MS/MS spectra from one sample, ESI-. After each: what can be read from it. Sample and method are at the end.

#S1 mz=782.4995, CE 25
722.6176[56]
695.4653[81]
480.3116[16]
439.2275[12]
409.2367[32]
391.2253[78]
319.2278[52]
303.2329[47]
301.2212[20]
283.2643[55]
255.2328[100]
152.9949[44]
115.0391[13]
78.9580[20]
Level 3: PS 16:0_20:4 | C42H74NO10P | [M-H]-. Chain lengths come from the fragments; sn-positions and double-bond positions are open. RT = 8.5 min.
Fragment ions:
- 115.0391: C5H7O3-
- 152.9949: C3H6O5P-
- 255.2328: C16H31O2-
- 283.2643: C18H35O2-
- 303.2329: C20H31O2-
- 319.2278: C20H31O3-
- 391.2253: C19H36O6P-
- 409.2367: C19H38O7P-
- 695.4653: C39H68O8P- (C3H5NO2 lost)

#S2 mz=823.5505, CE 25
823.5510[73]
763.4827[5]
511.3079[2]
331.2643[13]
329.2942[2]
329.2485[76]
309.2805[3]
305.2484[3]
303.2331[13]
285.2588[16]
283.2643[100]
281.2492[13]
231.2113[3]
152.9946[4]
Fragments are those of a phosphatidylglycerol (or its isomer BMP). Mass fits PG 18:0_22:5, C46H81O10P, as [M-H]-. Double-bond positions are not determined. RT = 8.5 min.
Fragment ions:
- 281.2492: C18H33O2-
- 283.2643: C18H35O2-
- 285.2588: C21H33-
- 303.2331: C20H31O2-
- 329.2485: C22H33O2-
- 331.2643: C22H35O2-
- 823.5510: C46H80O10P- (precursor)

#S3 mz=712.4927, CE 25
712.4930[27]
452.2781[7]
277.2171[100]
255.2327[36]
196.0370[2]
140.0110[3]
[M-H]- of PE 16:0_18:3, C39H72NO8P (rule-based lipid annotation). Double-bond positions are not determined. RT = 8.5 min.
Fragment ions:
- 255.2327: C16H31O2-
- 277.2171: C18H29O2-
- 452.2781: C21H43NO7P-
- 712.4930: C39H71NO8P- (precursor)

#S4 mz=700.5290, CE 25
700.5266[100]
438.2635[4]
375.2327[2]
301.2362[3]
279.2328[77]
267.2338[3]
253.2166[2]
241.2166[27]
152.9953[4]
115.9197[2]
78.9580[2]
C39H75NO7P-; most likely C39H76NO7P as [M-H]-. No structure assigned. Class: Glycerophospholipids. RT = 8.5 min.
Fragment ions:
- 152.9953: C3H6O5P-
- 241.2166: C15H29O2-
- 279.2328: C18H31O2-
- 438.2635: C20H41NO7P-
- 700.5266: C39H75NO7P- (precursor)

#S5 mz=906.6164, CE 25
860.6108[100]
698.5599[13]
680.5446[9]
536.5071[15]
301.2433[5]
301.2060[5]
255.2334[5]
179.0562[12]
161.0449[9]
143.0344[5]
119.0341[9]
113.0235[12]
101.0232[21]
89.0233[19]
Ion formula C47H88NO15-; adduct and structure open. Class: Sphingolipids. RT = 8.5 min.
Fragment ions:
- 113.0235: C5H5O3-
- 119.0341: C4H7O4-
- 143.0344: C6H7O4-
- 161.0449: C6H9O5-
- 179.0562: C6H11O6-
- 255.2334: C16H31O2-
- 860.6108: C46H86NO13- (CH2O2 lost)

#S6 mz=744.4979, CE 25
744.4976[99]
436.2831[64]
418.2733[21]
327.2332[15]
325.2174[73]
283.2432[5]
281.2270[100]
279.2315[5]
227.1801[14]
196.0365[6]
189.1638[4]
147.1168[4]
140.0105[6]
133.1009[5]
Ion formula C43H71NO7P-; adduct and structure open. Class: Glycerophospholipids. RT = 8.5 min.
Fragment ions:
- 189.1638: C14H21-
- 227.1801: C17H23-
- 281.2270: C21H29-
- 283.2432: C21H31-
- 325.2174: C22H29O2-
- 327.2332: C22H31O2-
- 418.2733: C21H41NO5P-
- 436.2831: C21H43NO6P-
- 744.4976: C43H71NO7P- (precursor)

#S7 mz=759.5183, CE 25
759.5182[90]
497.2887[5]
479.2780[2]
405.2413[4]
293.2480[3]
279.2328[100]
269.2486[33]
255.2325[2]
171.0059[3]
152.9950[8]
PG 17:0_18:2, C41H77O10P, [M-H]-; phosphatidylglycerol (or its isomer BMP) by its class-specific fragments. Double-bond positions are not determined. RT = 8.5 min.
Fragment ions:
- 152.9950: C3H6O5P-
- 269.2486: C17H33O2-
- 279.2328: C18H31O2-
- 497.2887: C23H46O9P-
- 759.5182: C41H76O10P- (precursor)

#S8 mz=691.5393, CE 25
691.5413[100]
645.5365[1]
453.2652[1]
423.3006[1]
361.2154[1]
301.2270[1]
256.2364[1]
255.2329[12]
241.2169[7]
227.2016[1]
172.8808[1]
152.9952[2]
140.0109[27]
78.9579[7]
C37H76N2O7P-; most likely C37H77N2O7P as [M-H]-. No structure assigned. Class: Organic phosphoric acids and derivatives. RT = 8.5 min.
Fragment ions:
- 140.0109: C2H7NO4P-
- 152.9952: C3H6O5P-
- 227.2016: C14H27O2-
- 241.2169: C15H29O2-
- 255.2329: C16H31O2-
- 691.5413: C37H76N2O7P- (precursor)

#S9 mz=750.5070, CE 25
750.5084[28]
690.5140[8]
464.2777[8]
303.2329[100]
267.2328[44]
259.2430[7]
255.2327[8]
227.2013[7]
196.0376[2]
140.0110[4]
Lipid: PE 17:1_20:4 (C42H74NO8P, [M-H]-). Chain lengths come from the fragments; sn-positions and double-bond positions are open. RT = 8.5 min.
Fragment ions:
- 227.2013: C14H27O2-
- 255.2327: C16H31O2-
- 259.2430: C19H31-
- 267.2328: C17H31O2-
- 303.2329: C20H31O2-
- 464.2777: C22H43NO7P-
- 750.5084: C42H73NO8P- (precursor)

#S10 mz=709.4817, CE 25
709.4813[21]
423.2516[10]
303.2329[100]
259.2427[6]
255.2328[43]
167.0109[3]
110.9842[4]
C40H70O8P-; most likely C40H71O8P as [M-H]-. No structure assigned. Class: Glycerophospholipids. RT = 8.5 min.
Fragment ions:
- 255.2328: C16H31O2-
- 259.2427: C19H31-
- 303.2329: C20H31O2-
- 423.2516: C20H40O7P-
- 709.4813: C40H70O8P- (precursor)
Structure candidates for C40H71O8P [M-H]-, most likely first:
- CCCCCC=CCC=CCC=CCC=CCCCC(=O)OC(COC(=O)CCCCCCCCCCCCCCC)COP(=O)(O)OC (in silico) (0.16)
- CCC=CCC=CCC=CCCCCCCCC(=O)OC(COC(=O)CCCCCCCC=CCCCCCCCC)COP(=O)(O)OC (0.11)
- CCCCCC=CCC=CCC=CCC=CCCCC(=O)OC(COC(=O)CCCCCCCCCCCCCCC)COP(=O)(O)CO (0.04)
- CCCCC=CCCCCCCCC(=O)OCC(COP(=O)(O)OC)OC(=O)CCCCCCCCC=CCC=CCC=CCCCCC (0.04)
- CCC=CCC=CCC=CCC=CCCCCCCC(=O)OC(COC(=O)CCCCCCCCCCCCCC)COP(=O)(O)OCC (0.04)
- none of these (0.61)

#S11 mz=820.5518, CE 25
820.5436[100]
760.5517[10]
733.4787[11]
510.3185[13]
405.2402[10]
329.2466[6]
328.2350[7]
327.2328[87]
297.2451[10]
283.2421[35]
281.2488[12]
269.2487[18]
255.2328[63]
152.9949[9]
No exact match. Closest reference: PE 38:6 ([M-H]- 762.5079), shifted by +58.0419 (+C3H6O). So [M-H]- of C46H80NO9P. The link is tentative. RT = 8.5 min.
Fragment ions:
- 255.2328: C16H31O2-
- 283.2421: C21H31-
- 327.2328: C22H31O2-
- 510.3185: C24H49NO8P-
- 820.5436: C46H79NO9P- (precursor)

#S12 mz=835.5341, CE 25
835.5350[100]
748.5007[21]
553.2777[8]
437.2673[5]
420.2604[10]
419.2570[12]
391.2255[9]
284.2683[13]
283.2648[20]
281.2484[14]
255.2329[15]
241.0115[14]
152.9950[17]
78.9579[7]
Lipid: PI 16:0_18:1 (C43H81O13P, [M-H]-). Chain lengths come from the fragments; sn-positions and double-bond positions are open. RT = 8.5 min.
Fragment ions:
- 152.9950: C3H6O5P-
- 241.0115: C6H10O8P-
- 255.2329: C16H31O2-
- 281.2484: C18H33O2-
- 283.2648: C18H35O2-
- 391.2255: C19H36O6P-
- 419.2570: C21H40O6P-
- 437.2673: C21H42O7P-
- 553.2777: C25H46O11P-
- 835.5350: C43H80O13P- (precursor)

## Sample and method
Organism: Mus musculus
Acquired on: Thermo Q Exactive Plus Orbitrap
Study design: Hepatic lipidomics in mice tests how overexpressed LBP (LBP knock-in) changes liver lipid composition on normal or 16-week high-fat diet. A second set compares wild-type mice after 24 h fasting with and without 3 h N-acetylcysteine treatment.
Material: liver
Time: 3 h NAC
Genotype: wild type
Method: negative mode, reversed phase C18
Treatment: 24 h fasting then N-acetylcysteine
Project: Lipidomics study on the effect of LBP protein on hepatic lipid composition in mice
